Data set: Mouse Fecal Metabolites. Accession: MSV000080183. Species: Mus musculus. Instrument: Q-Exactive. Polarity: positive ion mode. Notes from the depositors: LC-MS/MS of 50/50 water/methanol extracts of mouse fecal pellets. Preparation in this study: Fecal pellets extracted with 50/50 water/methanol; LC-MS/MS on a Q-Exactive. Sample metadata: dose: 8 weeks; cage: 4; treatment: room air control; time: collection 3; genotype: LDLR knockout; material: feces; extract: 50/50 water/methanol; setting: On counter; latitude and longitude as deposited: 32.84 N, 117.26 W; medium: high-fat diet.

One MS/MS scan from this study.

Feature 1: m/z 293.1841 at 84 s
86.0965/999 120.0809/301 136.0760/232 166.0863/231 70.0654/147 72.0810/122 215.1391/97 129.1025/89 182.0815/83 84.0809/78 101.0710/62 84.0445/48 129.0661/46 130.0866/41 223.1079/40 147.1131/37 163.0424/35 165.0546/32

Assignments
1 (293.1841): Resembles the [M+H]+ spectrum of H-Leu-Phe-OH (CC(C)CC(N)C(=O)NC(Cc1ccccc1)C(=O)O, m/z 279.1703); the precursor differs by +CH2. (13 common, 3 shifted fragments) Formula C16H24N2O3, [M+H]+. Most simply one more CH2 (methylated form or homolog), position undetermined. The formula is firmer than the structure.
Fragment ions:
- 215.1391 C10H19N2O3+ (loss of C6H6)
- 166.0863 C9H12NO2+
- 147.1131 C6H15N2O2+
- 136.0760 C8H10NO+
- 130.0866 C6H12NO2+
- 129.1025 C6H13N2O+
- 120.0809 C8H10N+
- 101.0710 C4H9N2O+
- 86.0965 C5H12N+
- 84.0809 C5H10N+
- 84.0445 C4H6NO+
- 72.0810 C4H10N+
- 70.0654 C4H8N+
